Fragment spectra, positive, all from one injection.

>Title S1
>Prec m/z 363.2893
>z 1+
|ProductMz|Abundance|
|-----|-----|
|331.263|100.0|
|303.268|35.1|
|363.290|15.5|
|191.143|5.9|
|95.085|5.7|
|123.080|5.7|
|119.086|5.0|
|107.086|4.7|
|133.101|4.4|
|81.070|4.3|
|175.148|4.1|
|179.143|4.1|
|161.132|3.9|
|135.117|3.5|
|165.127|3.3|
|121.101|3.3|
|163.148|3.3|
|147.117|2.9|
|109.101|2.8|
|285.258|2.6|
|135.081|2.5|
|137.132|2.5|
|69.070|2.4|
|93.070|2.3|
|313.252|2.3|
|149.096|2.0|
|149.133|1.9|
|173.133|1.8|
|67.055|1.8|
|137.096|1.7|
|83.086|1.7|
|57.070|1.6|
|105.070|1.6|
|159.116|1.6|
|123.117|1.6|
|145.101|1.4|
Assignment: Ion formula C23H39O3+; adduct and structure open. tR 7.0 min.
Fragment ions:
81.070 C6H9+
95.085 C7H11+
107.086 C8H11+
119.086 C9H11+
123.080 C8H11O+
133.101 C10H13+
175.148 C13H19+
179.143 C12H19O+
191.143 C13H19O+
303.268 C21H35O+
331.263 C22H35O2+
363.290 precursor

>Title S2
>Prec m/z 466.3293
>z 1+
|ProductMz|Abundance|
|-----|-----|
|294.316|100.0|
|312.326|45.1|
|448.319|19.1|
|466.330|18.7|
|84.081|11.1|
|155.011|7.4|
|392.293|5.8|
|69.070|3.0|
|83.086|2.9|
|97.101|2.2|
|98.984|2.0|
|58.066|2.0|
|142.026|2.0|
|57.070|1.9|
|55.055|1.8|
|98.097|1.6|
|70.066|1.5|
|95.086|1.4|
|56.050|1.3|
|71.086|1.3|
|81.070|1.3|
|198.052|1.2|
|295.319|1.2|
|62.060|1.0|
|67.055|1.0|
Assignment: Likely formula C23H48NO6P ([M+H]+, ion C23H49NO6P+). tR 7.0 min.
Fragment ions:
84.081 C5H10N+
155.011 C3H8O5P+
294.316 C20H40N+
312.326 C20H42NO+
392.293 C20H43NO4P+
448.319 C23H47NO5P+
466.330 precursor

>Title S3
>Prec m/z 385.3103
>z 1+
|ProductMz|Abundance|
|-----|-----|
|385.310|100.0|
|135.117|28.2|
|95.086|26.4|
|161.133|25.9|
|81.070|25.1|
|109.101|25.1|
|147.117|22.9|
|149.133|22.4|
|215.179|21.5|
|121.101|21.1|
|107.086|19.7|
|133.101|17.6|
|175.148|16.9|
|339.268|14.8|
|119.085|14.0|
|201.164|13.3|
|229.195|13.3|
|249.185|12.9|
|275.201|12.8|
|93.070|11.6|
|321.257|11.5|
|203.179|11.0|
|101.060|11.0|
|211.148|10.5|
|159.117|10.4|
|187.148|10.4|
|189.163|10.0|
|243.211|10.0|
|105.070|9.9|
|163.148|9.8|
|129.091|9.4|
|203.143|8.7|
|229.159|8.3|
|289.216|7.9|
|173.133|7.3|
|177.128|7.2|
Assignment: Ion formula C26H41O2+; adduct and structure open. tR 7.1 min.
Fragment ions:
81.070 C6H9+
93.070 C7H9+
95.086 C7H11+
101.060 C5H9O2+
105.070 C8H9+
107.086 C8H11+
109.101 C8H13+
119.085 C9H11+
121.101 C9H13+
129.091 C7H13O2+
133.101 C10H13+
135.117 C10H15+
147.117 C11H15+
149.133 C11H17+
159.117 C12H15+
161.133 C12H17+
163.148 C12H19+
173.133 C13H17+
175.148 C13H19+
177.128 C12H17O+
187.148 C14H19+
189.163 C14H21+
201.164 C15H21+
203.143 C14H19O+
203.179 C15H23+
211.148 C16H19+
215.179 C16H23+
229.159 C16H21O+
229.195 C17H25+
243.211 C18H27+
249.185 C16H25O2+
275.201 C18H27O2+
289.216 C19H29O2+
321.257 C24H33+
339.268 C24H35O+
385.310 precursor

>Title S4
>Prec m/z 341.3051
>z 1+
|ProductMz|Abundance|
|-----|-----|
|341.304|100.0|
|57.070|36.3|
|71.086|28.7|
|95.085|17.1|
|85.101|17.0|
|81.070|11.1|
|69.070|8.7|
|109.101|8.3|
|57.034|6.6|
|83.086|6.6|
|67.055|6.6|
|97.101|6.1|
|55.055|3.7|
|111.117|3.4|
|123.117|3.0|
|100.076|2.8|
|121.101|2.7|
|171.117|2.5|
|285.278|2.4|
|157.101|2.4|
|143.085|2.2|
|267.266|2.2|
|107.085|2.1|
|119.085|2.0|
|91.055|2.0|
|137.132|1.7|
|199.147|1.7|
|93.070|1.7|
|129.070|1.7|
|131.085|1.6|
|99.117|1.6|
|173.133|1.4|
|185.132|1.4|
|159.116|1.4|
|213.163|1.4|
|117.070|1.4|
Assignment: Ion formula C21H41O3+; adduct and structure open. Class: Glycerolipids. tR 7.2 min.
Fragment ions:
55.055 C4H7+
57.034 C3H5O+
57.070 C4H9+
67.055 C5H7+
69.070 C5H9+
71.086 C5H11+
81.070 C6H9+
83.086 C6H11+
85.101 C6H13+
91.055 C7H7+
93.070 C7H9+
95.085 C7H11+
97.101 C7H13+
99.117 C7H15+
107.085 C8H11+
109.101 C8H13+
111.117 C8H15+
119.085 C9H11+
121.101 C9H13+
123.117 C9H15+
131.085 C10H11+
137.132 C10H17+
285.278 C18H37O2+
341.304 precursor

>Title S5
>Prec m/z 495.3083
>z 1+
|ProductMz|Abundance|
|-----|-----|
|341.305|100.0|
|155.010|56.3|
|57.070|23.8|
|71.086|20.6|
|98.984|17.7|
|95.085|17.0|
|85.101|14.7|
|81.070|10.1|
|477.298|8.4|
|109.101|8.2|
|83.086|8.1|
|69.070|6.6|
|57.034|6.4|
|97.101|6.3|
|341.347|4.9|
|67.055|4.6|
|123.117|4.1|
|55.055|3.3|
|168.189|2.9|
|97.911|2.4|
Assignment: Ion formula C24H48O8P+; adduct and structure open. tR 7.2 min.
Fragment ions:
57.034 C3H5O+
57.070 C4H9+
67.055 C5H7+
69.070 C5H9+
71.086 C5H11+
81.070 C6H9+
83.086 C6H11+
85.101 C6H13+
95.085 C7H11+
97.101 C7H13+
98.984 H4O4P+
109.101 C8H13+
123.117 C9H15+
155.010 C3H8O5P+
341.305 C21H41O3+
477.298 C24H46O7P+

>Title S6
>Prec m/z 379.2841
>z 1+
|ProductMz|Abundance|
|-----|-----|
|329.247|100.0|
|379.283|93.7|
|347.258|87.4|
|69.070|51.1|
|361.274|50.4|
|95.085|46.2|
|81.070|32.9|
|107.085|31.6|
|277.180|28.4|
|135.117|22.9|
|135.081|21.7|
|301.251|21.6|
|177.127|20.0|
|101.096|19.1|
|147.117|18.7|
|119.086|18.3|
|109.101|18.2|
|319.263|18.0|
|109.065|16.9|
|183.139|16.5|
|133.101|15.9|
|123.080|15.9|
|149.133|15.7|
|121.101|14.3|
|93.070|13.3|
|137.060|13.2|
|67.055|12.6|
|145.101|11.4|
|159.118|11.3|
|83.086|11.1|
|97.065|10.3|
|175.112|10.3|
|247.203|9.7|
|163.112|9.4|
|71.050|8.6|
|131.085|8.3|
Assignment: Ion formula C23H39O4+; adduct and structure open. tR 7.2 min.
Fragment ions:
67.055 C5H7+
69.070 C5H9+
71.050 C4H7O+
81.070 C6H9+
83.086 C6H11+
93.070 C7H9+
95.085 C7H11+
97.065 C6H9O+
101.096 C6H13O+
107.085 C8H11+
109.065 C7H9O+
109.101 C8H13+
119.086 C9H11+
121.101 C9H13+
123.080 C8H11O+
131.085 C10H11+
133.101 C10H13+
135.081 C9H11O+
135.117 C10H15+
137.060 C8H9O2+
145.101 C11H13+
147.117 C11H15+
149.133 C11H17+
159.118 C12H15+
163.112 C11H15O+
175.112 C12H15O+
177.127 C12H17O+
183.139 C11H19O2+
277.180 C17H25O3+
319.263 C21H35O2+
329.247 C22H33O2+
347.258 C22H35O3+
361.274 C23H37O3+
379.283 precursor

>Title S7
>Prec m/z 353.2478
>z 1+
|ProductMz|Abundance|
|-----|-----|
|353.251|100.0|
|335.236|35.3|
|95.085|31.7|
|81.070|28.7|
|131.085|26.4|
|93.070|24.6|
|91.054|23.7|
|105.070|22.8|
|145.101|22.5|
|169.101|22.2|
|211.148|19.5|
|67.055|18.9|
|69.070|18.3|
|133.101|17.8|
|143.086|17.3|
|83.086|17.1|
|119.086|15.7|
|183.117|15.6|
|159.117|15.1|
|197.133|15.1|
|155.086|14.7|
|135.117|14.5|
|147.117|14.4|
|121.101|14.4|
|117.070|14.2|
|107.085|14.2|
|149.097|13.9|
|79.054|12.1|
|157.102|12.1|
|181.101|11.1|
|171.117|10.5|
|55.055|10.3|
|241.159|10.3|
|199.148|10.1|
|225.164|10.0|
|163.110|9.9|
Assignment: Unassigned. tR 7.2 min.

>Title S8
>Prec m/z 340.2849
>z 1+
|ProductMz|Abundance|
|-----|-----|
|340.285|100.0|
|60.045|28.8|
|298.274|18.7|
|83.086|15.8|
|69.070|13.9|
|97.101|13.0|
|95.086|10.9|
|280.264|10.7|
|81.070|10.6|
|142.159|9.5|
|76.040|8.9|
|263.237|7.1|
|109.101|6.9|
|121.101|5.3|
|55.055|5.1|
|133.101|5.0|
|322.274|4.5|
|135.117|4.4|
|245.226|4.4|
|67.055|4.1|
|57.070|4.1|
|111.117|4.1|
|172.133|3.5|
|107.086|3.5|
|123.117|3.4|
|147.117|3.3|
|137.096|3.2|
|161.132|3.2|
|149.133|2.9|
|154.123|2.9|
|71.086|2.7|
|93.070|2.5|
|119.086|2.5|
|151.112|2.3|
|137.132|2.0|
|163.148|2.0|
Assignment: Likely formula C20H37NO3 ([M+H]+, ion C20H38NO3+). tR 7.3 min.
Fragment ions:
55.055 C4H7+
57.070 C4H9+
60.045 C2H6NO+
67.055 C5H7+
69.070 C5H9+
71.086 C5H11+
76.040 C2H6NO2+
81.070 C6H9+
83.086 C6H11+
93.070 C7H9+
95.086 C7H11+
97.101 C7H13+
107.086 C8H11+
109.101 C8H13+
111.117 C8H15+
119.086 C9H11+
121.101 C9H13+
123.117 C9H15+
133.101 C10H13+
135.117 C10H15+
137.096 C9H13O+
137.132 C10H17+
142.159 C9H20N+
147.117 C11H15+
149.133 C11H17+
151.112 C10H15O+
154.123 C9H16NO+
161.132 C12H17+
163.148 C12H19+
172.133 C9H18NO2+
245.226 C18H29+
263.237 C18H31O+
280.264 C18H34NO+
298.274 C18H36NO2+
322.274 C20H36NO2+
340.285 precursor

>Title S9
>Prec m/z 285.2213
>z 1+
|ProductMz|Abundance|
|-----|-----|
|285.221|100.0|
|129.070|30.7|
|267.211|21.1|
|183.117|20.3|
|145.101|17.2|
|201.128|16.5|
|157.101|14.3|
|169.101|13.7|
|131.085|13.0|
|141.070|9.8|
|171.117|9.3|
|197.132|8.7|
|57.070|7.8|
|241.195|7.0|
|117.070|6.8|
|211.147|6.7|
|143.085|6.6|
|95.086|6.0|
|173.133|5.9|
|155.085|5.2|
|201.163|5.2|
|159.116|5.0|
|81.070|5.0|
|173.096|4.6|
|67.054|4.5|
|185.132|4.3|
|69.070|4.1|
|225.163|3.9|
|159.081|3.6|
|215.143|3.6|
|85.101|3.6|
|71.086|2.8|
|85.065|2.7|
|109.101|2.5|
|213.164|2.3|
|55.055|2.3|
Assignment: Ion formula C20H29O+; adduct and structure open. tR 7.3 min.
Fragment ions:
55.055 C4H7+
57.070 C4H9+
67.054 C5H7+
69.070 C5H9+
71.086 C5H11+
81.070 C6H9+
85.065 C5H9O+
85.101 C6H13+
95.086 C7H11+
109.101 C8H13+
117.070 C9H9+
129.070 C10H9+
131.085 C10H11+
141.070 C11H9+
143.085 C11H11+
145.101 C11H13+
155.085 C12H11+
157.101 C12H13+
159.081 C11H11O+
159.116 C12H15+
169.101 C13H13+
171.117 C13H15+
173.096 C12H13O+
173.133 C13H17+
183.117 C14H15+
185.132 C14H17+
197.132 C15H17+
201.128 C14H17O+
201.163 C15H21+
213.164 C16H21+
215.143 C15H19O+
225.163 C17H21+
241.195 C18H25+
267.211 C20H27+
285.221 precursor

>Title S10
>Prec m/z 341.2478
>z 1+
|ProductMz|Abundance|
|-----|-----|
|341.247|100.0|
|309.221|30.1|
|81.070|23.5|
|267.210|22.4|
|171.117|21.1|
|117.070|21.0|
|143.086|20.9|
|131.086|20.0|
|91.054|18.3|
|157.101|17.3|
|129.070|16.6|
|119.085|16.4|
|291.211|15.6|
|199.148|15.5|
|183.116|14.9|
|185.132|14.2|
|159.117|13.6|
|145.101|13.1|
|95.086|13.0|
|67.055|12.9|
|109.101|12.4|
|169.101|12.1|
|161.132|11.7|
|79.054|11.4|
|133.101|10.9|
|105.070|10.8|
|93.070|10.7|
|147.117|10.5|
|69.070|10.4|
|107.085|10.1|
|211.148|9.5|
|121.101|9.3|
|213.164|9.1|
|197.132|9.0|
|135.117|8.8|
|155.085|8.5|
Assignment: Ion formula C23H33O2+; adduct and structure open. tR 7.3 min.
Fragment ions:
67.055 C5H7+
69.070 C5H9+
79.054 C6H7+
81.070 C6H9+
91.054 C7H7+
93.070 C7H9+
95.086 C7H11+
105.070 C8H9+
107.085 C8H11+
109.101 C8H13+
117.070 C9H9+
119.085 C9H11+
121.101 C9H13+
129.070 C10H9+
131.086 C10H11+
133.101 C10H13+
135.117 C10H15+
143.086 C11H11+
145.101 C11H13+
147.117 C11H15+
155.085 C12H11+
157.101 C12H13+
159.117 C12H15+
161.132 C12H17+
169.101 C13H13+
171.117 C13H15+
183.116 C14H15+
185.132 C14H17+
197.132 C15H17+
199.148 C15H19+
211.148 C16H19+
213.164 C16H21+
267.210 C20H27+
291.211 C22H27+
309.221 C22H29O+
341.247 precursor

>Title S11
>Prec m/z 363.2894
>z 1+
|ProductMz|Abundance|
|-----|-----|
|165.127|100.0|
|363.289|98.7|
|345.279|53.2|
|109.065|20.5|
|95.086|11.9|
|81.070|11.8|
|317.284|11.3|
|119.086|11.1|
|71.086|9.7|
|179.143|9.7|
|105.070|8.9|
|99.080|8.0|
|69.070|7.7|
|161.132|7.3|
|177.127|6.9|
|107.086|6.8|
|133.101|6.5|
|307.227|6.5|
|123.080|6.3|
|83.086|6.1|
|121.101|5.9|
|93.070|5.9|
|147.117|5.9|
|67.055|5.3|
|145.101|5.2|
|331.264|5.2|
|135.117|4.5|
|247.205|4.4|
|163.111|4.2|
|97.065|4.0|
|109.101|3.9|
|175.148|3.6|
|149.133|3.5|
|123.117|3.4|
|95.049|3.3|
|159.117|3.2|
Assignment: Ion formula C23H39O3+; adduct and structure open. tR 7.4 min.
Fragment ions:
67.055 C5H7+
69.070 C5H9+
71.086 C5H11+
81.070 C6H9+
83.086 C6H11+
93.070 C7H9+
95.086 C7H11+
97.065 C6H9O+
99.080 C6H11O+
105.070 C8H9+
107.086 C8H11+
109.065 C7H9O+
119.086 C9H11+
121.101 C9H13+
123.080 C8H11O+
133.101 C10H13+
135.117 C10H15+
145.101 C11H13+
147.117 C11H15+
161.132 C12H17+
163.111 C11H15O+
165.127 C11H17O+
177.127 C12H17O+
179.143 C12H19O+
247.205 C17H27O+
307.227 C19H31O3+
317.284 C22H37O+
331.264 C22H35O2+
345.279 C23H37O2+
363.289 precursor

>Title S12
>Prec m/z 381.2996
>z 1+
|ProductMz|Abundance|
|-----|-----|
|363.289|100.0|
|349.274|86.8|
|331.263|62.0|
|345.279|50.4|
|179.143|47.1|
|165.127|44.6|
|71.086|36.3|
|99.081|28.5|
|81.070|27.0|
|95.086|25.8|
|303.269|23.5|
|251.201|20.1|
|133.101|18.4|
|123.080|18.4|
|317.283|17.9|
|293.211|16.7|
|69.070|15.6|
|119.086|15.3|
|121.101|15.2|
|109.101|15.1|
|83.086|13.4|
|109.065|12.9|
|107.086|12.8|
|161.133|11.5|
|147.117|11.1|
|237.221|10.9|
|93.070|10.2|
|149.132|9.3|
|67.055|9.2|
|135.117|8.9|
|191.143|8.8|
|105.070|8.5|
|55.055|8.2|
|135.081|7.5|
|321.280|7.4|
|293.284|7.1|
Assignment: Ion formula C23H41O4+; adduct and structure open. tR 7.4 min.
Fragment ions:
55.055 C4H7+
67.055 C5H7+
69.070 C5H9+
71.086 C5H11+
81.070 C6H9+
83.086 C6H11+
93.070 C7H9+
95.086 C7H11+
99.081 C6H11O+
105.070 C8H9+
107.086 C8H11+
109.065 C7H9O+
109.101 C8H13+
119.086 C9H11+
121.101 C9H13+
123.080 C8H11O+
133.101 C10H13+
135.081 C9H11O+
135.117 C10H15+
147.117 C11H15+
149.132 C11H17+
161.133 C12H17+
165.127 C11H17O+
179.143 C12H19O+
191.143 C13H19O+
237.221 C16H29O+
251.201 C16H27O2+
293.211 C18H29O3+
293.284 C20H37O+
303.269 C21H35O+
317.283 C22H37O+
321.280 C21H37O2+
331.263 C22H35O2+
345.279 C23H37O2+
349.274 C22H37O3+
363.289 C23H39O3+

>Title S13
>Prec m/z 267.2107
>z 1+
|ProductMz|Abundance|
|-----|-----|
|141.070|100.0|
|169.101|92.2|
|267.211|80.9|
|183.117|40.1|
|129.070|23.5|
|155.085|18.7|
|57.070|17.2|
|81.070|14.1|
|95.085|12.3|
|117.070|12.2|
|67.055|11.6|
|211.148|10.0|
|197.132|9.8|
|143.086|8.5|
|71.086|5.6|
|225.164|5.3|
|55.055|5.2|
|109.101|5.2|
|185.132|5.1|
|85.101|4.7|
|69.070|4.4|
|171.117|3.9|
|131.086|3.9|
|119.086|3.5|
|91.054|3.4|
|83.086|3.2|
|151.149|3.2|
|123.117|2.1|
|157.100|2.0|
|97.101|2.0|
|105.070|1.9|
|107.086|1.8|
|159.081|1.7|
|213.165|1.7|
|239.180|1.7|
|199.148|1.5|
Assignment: Ion formula C20H27+; adduct and structure open. tR 7.4 min.
Fragment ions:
55.055 C4H7+
57.070 C4H9+
67.055 C5H7+
69.070 C5H9+
71.086 C5H11+
81.070 C6H9+
85.101 C6H13+
95.085 C7H11+
109.101 C8H13+
117.070 C9H9+
129.070 C10H9+
141.070 C11H9+
143.086 C11H11+
155.085 C12H11+
169.101 C13H13+
183.117 C14H15+
185.132 C14H17+
197.132 C15H17+
211.148 C16H19+
225.164 C17H21+
267.211 precursor

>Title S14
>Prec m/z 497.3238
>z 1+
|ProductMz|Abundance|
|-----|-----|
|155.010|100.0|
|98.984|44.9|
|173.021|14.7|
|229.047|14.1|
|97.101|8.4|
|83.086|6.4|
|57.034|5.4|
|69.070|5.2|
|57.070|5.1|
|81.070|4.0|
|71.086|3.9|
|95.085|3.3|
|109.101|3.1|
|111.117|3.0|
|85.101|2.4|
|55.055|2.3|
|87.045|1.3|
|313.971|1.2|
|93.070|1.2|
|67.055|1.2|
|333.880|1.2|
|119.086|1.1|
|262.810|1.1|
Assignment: Lipid LPG O-18:1 (C24H49O8P, [M+H]+); chains and positions are not fixed. tR 7.4 min.
Fragment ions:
57.034 C3H5O+
57.070 C4H9+
69.070 C5H9+
83.086 C6H11+
97.101 C7H13+
98.984 H4O4P+
155.010 C3H8O5P+
173.021 C3H10O6P+
229.047 C6H14O7P+

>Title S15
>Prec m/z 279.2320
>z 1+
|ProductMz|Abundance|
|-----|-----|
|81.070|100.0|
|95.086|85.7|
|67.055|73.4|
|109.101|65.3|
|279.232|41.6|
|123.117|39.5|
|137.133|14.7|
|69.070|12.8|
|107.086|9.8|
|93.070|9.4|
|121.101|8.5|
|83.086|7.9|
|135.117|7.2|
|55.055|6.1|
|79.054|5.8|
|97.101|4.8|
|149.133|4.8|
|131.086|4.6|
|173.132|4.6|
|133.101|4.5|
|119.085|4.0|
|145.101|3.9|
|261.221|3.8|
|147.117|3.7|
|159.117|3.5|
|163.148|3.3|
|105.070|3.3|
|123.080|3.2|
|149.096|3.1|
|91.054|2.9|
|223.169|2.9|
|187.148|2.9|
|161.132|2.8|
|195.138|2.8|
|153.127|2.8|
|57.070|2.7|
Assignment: Ion formula C18H31O2+; adduct and structure open. tR 7.5 min.
Fragment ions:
55.055 C4H7+
67.055 C5H7+
69.070 C5H9+
79.054 C6H7+
81.070 C6H9+
83.086 C6H11+
93.070 C7H9+
95.086 C7H11+
97.101 C7H13+
107.086 C8H11+
109.101 C8H13+
119.085 C9H11+
121.101 C9H13+
123.117 C9H15+
131.086 C10H11+
133.101 C10H13+
135.117 C10H15+
137.133 C10H17+
149.133 C11H17+
279.232 precursor

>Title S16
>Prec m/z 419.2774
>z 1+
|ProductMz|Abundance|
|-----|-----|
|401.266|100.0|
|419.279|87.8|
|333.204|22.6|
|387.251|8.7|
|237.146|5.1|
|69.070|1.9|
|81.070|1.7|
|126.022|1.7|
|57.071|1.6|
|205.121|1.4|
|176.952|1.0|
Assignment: Likely formula C23H40O5 ([M+Na]+, ion C23H40NaO5+). Class: Fatty Acyls. tR 7.5 min.
Fragment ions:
237.146 C12H22NaO3+
333.204 C18H30NaO4+
387.251 C22H36NaO4+
401.266 C23H38NaO4+
419.279 precursor
Chance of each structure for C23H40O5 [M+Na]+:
CCCCC(O)C(C)(C)C=CC1C(O)CC(=O)C1CCCCCCC(=O)OC 0.06
CCC=C(C)CC(C)C(=O)C(C)C1(O)OC(C(C)C(=O)CC)C(C)C(O)C1C 0.03
CCCCC(C)(O)CC=CC1CCC(=O)C1CCCCCCC(=O)C(O)OC 0.03
other 0.88

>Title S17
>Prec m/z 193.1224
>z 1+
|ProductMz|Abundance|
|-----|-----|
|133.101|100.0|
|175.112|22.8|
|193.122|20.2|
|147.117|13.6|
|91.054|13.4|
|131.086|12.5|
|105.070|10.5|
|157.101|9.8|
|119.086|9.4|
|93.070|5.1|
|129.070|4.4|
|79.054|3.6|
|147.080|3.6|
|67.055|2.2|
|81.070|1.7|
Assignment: Ion formula C12H17O2+; adduct and structure open. tR 7.6 min.
Fragment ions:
91.054 C7H7+
93.070 C7H9+
105.070 C8H9+
119.086 C9H11+
129.070 C10H9+
131.086 C10H11+
133.101 C10H13+
147.117 C11H15+
157.101 C12H13+
175.112 C12H15O+
193.122 precursor

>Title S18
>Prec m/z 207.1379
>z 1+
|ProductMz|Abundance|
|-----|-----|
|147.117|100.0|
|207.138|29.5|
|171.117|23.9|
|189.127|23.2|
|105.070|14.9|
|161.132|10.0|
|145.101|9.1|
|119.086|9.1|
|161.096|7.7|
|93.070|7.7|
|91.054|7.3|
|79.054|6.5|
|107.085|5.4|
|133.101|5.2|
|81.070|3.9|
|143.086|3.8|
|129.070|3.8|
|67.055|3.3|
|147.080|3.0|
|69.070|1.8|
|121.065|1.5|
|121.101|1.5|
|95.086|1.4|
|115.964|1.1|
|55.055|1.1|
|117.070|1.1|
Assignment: Ion formula C13H19O2+; adduct and structure open. tR 7.6 min.
Fragment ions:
79.054 C6H7+
91.054 C7H7+
93.070 C7H9+
105.070 C8H9+
107.085 C8H11+
119.086 C9H11+
133.101 C10H13+
145.101 C11H13+
147.117 C11H15+
161.096 C11H13O+
161.132 C12H17+
171.117 C13H15+
189.127 C13H17O+
207.138 precursor

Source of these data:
Source given for the study: environmental samples
Acquired on: Q Exactive
Sample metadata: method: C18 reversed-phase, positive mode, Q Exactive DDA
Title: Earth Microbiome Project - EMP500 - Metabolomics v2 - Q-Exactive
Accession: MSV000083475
